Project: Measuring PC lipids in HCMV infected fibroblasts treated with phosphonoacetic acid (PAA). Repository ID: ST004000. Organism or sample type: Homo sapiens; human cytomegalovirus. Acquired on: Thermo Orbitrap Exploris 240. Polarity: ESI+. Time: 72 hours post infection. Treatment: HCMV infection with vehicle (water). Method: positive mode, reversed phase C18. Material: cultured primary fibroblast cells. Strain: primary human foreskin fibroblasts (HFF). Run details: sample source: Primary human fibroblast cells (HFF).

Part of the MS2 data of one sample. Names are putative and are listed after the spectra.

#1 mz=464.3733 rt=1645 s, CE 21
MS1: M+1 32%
57.070 2.82;
74.096 100.00 [C4H12N+];
149.024 2.02;
464.374 8.27 [C28H50NO4+ precursor]
#2 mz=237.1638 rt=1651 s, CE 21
55.086 1.08;
100.004 1.22;
107.085 2.95 [C8H11+];
130.063 1.95;
131.085 36.30 [C10H11+];
132.088 1.45;
222.140 2.12;
237.164 100.00 [C18H21+ precursor]
#3 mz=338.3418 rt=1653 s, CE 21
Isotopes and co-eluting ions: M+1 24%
57.070 1.45 [C4H9+];
69.070 0.96 [C5H9+];
71.086 0.96 [C5H11+];
81.070 0.88 [C6H9+];
83.086 2.15 [C6H11+];
95.085 1.47 [C7H11+];
97.101 1.87 [C7H13+];
109.101 0.84 [C8H13+];
111.117 1.29 [C8H15+];
114.091 1.12 [C6H12NO+];
128.107 1.09 [C7H14NO+];
135.117 1.26 [C10H15+];
137.132 0.76 [C10H17+];
149.132 0.85 [C11H17+];
256.263 3.65 [C16H34NO+ (loss of C6H10)];
303.305 3.95 [C22H39+ (loss of H2O + NH3)];
321.315 6.52 [C22H41O+ (loss of NH3)];
338.342 100.00 [C22H44NO+ precursor]
#4 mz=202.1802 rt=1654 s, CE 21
109.096 9.19;
112.112 19.10 [C7H14N+ (loss of C4H10O2)];
170.154 75.68 [C10H20NO+ (loss of CH4O)];
184.170 100.00 [C11H22NO+ (loss of H2O)];
202.180 84.57 [C11H24NO2+ precursor]
#5 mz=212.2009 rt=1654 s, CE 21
47.904 1.06;
58.065 1.45 [C3H8N+];
72.081 4.28 [C4H10N+];
83.086 1.64 [C6H11+];
84.081 1.52 [C5H10N+];
86.096 2.26 [C5H12N+];
97.101 1.25 [C7H13+];
100.112 1.42 [C6H14N+];
112.112 4.25 [C7H14N+];
140.143 19.80 [C9H18N+ (loss of C4H8O)];
152.143 4.50 [C10H18N+ (loss of C3H8O)];
154.159 4.53 [C10H20N+ (loss of C3H6O)];
170.153 2.98 [C10H20NO+ (loss of C3H6)];
198.886 1.02;
208.969 1.15;
212.201 100.00 [C13H26NO+ precursor]
#6 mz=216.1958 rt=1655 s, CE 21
74.102 6.49;
107.075 7.44;
111.126 7.03;
126.128 18.52 [C8H16N+ (loss of C4H10O2)];
184.170 97.31 [C11H22NO+ (loss of CH4O)];
198.185 100.00 [C12H24NO+ (loss of H2O)];
216.195 64.65 [C12H26NO2+ precursor]
#7 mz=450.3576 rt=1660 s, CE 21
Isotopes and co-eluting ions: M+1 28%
60.081 100.00 [C3H10N+];
71.086 2.31;
149.023 4.92 [C8H5O3+];
391.285 7.03 [C24H39O4+ (loss of C3H9N)];
450.358 14.81 [C27H48NO4+ precursor]
#8 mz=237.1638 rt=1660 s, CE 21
53.921 1.17;
75.964 1.29;
107.085 1.66;
122.955 1.15;
131.085 42.11 [C10H11+];
144.898 1.33;
150.118 1.13;
203.085 6.20;
219.175 1.34;
222.140 4.25 [C17H18+•];
237.164 100.00 [C18H21+ precursor]
#9 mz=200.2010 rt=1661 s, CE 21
74.096 1.17;
84.081 0.72;
98.096 0.63;
140.143 30.44 [C9H18N+ (loss of C3H8O)];
168.174 0.95;
200.201 100.00 [C12H26NO+ precursor]
#10 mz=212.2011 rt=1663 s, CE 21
65.965 1.25;
70.065 1.34 [C4H8N+];
72.081 3.54 [C4H10N+];
83.085 1.87 [C6H11+];
86.096 2.91 [C5H12N+];
104.097 1.14;
112.112 1.43 [C7H14N+];
140.143 17.79 [C9H18N+ (loss of C4H8O)];
152.143 4.50 [C10H18N+ (loss of C3H8O)];
154.159 2.94 [C10H20N+ (loss of C3H6O)];
170.153 1.75 [C10H20NO+ (loss of C3H6)];
187.215 1.24;
202.121 1.35;
212.201 100.00 [C13H26NO+ precursor]
#11 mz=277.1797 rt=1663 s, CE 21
155.080 6.35;
217.139 5.22;
218.968 6.84;
221.117 11.95 [C13H17O3+ (loss of C4H8)];
235.169 13.50 [C15H23O2+ (loss of C2H2O)];
277.180 100.00 [C17H25O3+ precursor]
#12 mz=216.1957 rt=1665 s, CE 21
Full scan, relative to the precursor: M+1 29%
80.948 11.97;
126.128 23.60 [C8H16N+ (loss of C4H10O2)];
156.139 10.03 [C9H18NO+ (loss of C3H8O)];
184.170 98.88 [C11H22NO+ (loss of CH4O)];
198.185 100.00 [C12H24NO+ (loss of H2O)];
216.196 95.31 [C12H26NO2+ precursor]
#13 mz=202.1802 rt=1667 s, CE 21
88.030 7.41;
112.112 13.49 [C7H14N+ (loss of C4H10O2)];
126.128 7.76 [C8H16N+ (loss of C3H8O2)];
156.855 5.84;
170.154 52.44 [C10H20NO+ (loss of CH4O)];
184.170 100.00 [C11H22NO+ (loss of H2O)];
200.063 10.30;
202.180 78.81 [C11H24NO2+ precursor]
#14 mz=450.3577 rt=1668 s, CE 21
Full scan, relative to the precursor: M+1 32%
60.081 100.00 [C3H10N+];
71.086 2.05;
149.023 4.70 [C8H5O3+];
203.086 5.13;
391.284 6.68 [C24H39O4+ (loss of C3H9N)];
450.357 11.99 [C27H48NO4+ precursor]
#15 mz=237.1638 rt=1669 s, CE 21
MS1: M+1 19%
87.949 1.20;
107.085 1.76 [C8H11+];
131.085 39.87 [C10H11+];
131.909 1.31;
146.097 1.30;
222.140 2.18;
237.164 100.00 [C18H21+ precursor]
#16 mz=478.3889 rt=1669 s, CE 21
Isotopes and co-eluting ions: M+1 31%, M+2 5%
71.086 6.57 [C5H11+];
88.112 100.00 [C5H14N+];
203.085 11.58;
391.283 2.19;
478.390 11.73 [C29H52NO4+ precursor]
#17 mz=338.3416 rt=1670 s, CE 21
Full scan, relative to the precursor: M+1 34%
58.985 0.57;
72.024 0.61;
97.101 0.67 [C7H13+];
109.102 0.64 [C8H13+];
129.111 0.65;
223.917 0.61;
256.263 5.95 [C16H34NO+ (loss of C6H10)];
321.316 1.81 [C22H41O+ (loss of NH3)];
338.342 100.00 [C22H44NO+ precursor]
#18 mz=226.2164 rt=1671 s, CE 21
60.921 2.84;
86.097 4.02 [C5H12N+];
90.977 7.70;
100.112 5.83 [C6H14N+];
154.159 21.08 [C10H20N+ (loss of C4H8O)];
155.198 2.71;
158.964 3.84;
226.217 100.00 [C14H28NO+ precursor]
#19 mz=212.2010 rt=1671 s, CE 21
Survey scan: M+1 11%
50.966 1.24;
72.081 3.36 [C4H10N+];
83.086 1.25 [C6H11+];
86.096 2.51 [C5H12N+];
100.112 1.94 [C6H14N+];
112.112 3.24 [C7H14N+];
140.143 16.17 [C9H18N+ (loss of C4H8O)];
152.143 4.46 [C10H18N+ (loss of C3H8O)];
154.159 5.23 [C10H20N+ (loss of C3H6O)];
170.154 1.32 [C10H20NO+ (loss of C3H6)];
212.201 100.00 [C13H26NO+ precursor]
#20 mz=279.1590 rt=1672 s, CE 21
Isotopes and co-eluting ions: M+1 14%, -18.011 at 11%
57.070 6.25 [C4H9+];
59.049 2.09;
71.086 6.90 [C5H11+];
149.023 100.00 [C8H5O3+];
167.034 41.48 [C8H7O4+];
279.158 6.13 [C16H23O4+ precursor]

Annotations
1 (464.3733): Ion formula probably C28H50NO4+.
2 (237.1638): Composition C18H21+; not identified further.
3 (338.3418): C22H44NO+; most likely C22H43NO as [M+H]+. No structure assigned. Likely class: Fatty Acyls.
4 (202.1802): C11H24NO2+; most likely C11H23NO2 as [M+H]+. No structure assigned.
Ranked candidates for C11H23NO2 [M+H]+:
11-aminoundecanoicacid, NCCCCCCCCCCC(=O)O: 0.11
something else: 0.89
5 (212.2009): Composition C13H26NO+; not identified further.
6 (216.1958): C12H26NO2+; most likely C12H25NO2 as [M+H]+. No structure assigned.
7 (450.3576): Composition C27H48NO4+; not identified further.
8 (237.1638): Composition C18H21+; not identified further.
Ranked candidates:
1,1-bis(3,5-dimethylphenyl)ethanol, Cc1cc(C)cc(C(C)(O)c2cc(C)cc(C)c2)c1 as [M+H-H2O]+: 0.08
4-[1-(3,4-dimethylphenyl)ethenyl]-1,2-dimethylbenzene, C=C(c1ccc(C)c(C)c1)c1ccc(C)c(C)c1 as [M+H]+: 0.05
1-[1-(3,5-dimethylphenyl)ethenyl]-3,5-dimethylbenzene, C=C(c1cc(C)cc(C)c1)c1cc(C)cc(C)c1 as [M+H]+: 0.04
1,1-bis(2,5-dimethylphenyl)ethanol, Cc1ccc(C)c(C(C)(O)c2cc(C)ccc2C)c1 as [M+H-H2O]+: 0.03
something else: 0.80
9 (200.2010): C12H26NO+; most likely C12H25NO as [M+H]+. No structure assigned.
10 (212.2011): Composition C13H26NO+; not identified further.
11 (277.1797): Composition C17H25O3+; not identified further.
12 (216.1957): C12H26NO2+; most likely C12H25NO2 as [M+H]+. No structure assigned.
13 (202.1802): C11H24NO2+; most likely C11H23NO2 as [M+H]+. No structure assigned.
Ranked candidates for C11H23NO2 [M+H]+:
11-aminoundecanoicacid, NCCCCCCCCCCC(=O)O: 0.11
something else: 0.89
14 (450.3577): Composition C27H48NO4+; not identified further.
15 (237.1638): Composition C18H21+; not identified further.
16 (478.3889): Ion formula probably C29H52NO4+.
17 (338.3416): Composition C22H44NO+; not identified further.
18 (226.2164): Composition C14H28NO+; not identified further.
19 (212.2010): Composition C13H26NO+; not identified further.
20 (279.1590): Composition C16H23O4+; not identified further. Likely class: Benzene and substituted derivatives.
